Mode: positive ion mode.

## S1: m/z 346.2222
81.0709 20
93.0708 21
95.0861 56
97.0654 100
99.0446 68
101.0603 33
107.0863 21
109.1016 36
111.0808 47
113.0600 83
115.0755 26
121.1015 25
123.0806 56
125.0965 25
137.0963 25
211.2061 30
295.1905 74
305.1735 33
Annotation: Likely formula C17H28O6 ([M+NH4]+, ion C17H32NO6+). It comes off at 334 s.
Peak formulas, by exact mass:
- 81.0709: C6H9+
- 93.0708: C7H9+
- 95.0861: C7H11+
- 97.0654: C6H9O+
- 99.0446: C5H7O2+
- 101.0603: C5H9O2+
- 107.0863: C8H11+
- 109.1016: C8H13+
- 111.0808: C7H11O+
- 113.0600: C6H9O2+
- 115.0755: C6H11O2+
- 211.2061: C14H27O+

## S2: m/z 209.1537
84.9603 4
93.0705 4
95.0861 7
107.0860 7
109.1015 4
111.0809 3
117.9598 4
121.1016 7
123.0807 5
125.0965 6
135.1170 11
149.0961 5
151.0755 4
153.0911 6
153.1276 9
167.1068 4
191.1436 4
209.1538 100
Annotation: Ion formula C13H21O2+; adduct and structure open. It comes off at 336 s.
Peak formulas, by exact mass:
- 93.0705: C7H9+
- 95.0861: C7H11+
- 107.0860: C8H11+
- 109.1015: C8H13+
- 111.0809: C7H11O+
- 149.0961: C10H13O+
- 151.0755: C9H11O2+
- 153.0911: C9H13O2+
- 153.1276: C10H17O+
- 167.1068: C10H15O2+
- 191.1436: C13H19O+
- 209.1538: C13H21O2+ precursor

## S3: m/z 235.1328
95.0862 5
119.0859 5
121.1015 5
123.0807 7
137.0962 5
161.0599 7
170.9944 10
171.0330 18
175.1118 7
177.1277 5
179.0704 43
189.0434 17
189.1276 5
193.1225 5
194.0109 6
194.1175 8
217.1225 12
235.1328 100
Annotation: Ion formula C14H19O3+; adduct and structure open. It comes off at 336 s.
Peak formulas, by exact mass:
- 95.0862: C7H11+
- 119.0859: C9H11+
- 161.0599: C10H9O2+
- 175.1118: C12H15O+
- 177.1277: C12H17O+
- 179.0704: C10H11O3+
- 189.1276: C13H17O+
- 193.1225: C12H17O2+
- 217.1225: C14H17O2+
- 235.1328: C14H19O3+ precursor

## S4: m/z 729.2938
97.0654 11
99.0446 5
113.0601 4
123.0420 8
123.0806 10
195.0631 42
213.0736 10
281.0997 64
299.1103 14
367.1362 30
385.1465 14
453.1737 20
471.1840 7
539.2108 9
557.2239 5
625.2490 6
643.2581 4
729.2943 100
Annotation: Likely formula C32H50O17 ([M+Na]+, ion C32H50NaO17+). Class: Carboxylic acids and derivatives. It comes off at 342 s.
Possible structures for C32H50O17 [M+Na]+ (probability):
- CC(O)CC(=O)OC(C)CC(=O)OC(C)CC(=O)OC(C)CC(=O)OC(C)CC(=O)OC(C)CC(=O)OC(C)CC(=O)OC(C)CC(=O)O (in silico): 0.23
- none of these: 0.77
Peak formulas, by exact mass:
- 97.0654: C6H9O+
- 99.0446: C5H7O2+
- 113.0601: C6H9O2+
- 195.0631: C8H12NaO4+
- 213.0736: C8H14NaO5+
- 281.0997: C12H18NaO6+
- 299.1103: C12H20NaO7+
- 367.1362: C16H24NaO8+
- 453.1737: C20H30NaO10+
- 471.1840: C20H32NaO11+
- 539.2108: C24H36NaO12+
- 643.2581: C28H44NaO15+
- 729.2943: C32H50NaO17+ precursor

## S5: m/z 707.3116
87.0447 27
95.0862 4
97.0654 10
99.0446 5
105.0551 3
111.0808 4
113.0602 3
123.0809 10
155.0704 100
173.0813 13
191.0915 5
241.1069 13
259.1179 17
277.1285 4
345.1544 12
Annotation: Ion formula C32H51O17+; adduct and structure open. Class: Carboxylic acids and derivatives. It comes off at 342 s.
Peak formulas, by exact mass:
- 87.0447: C4H7O2+
- 95.0862: C7H11+
- 97.0654: C6H9O+
- 99.0446: C5H7O2+
- 155.0704: C8H11O3+
- 173.0813: C8H13O4+
- 191.0915: C8H15O5+
- 241.1069: C12H17O5+
- 259.1179: C12H19O6+
- 345.1544: C16H25O8+

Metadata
MS platform: Q Exactive
Run details: run type: blank; method: C18 reverse phase, ESI positive, Q Exactive, microflow
Title: 09182020 Mouse diet study microflow
Keywords: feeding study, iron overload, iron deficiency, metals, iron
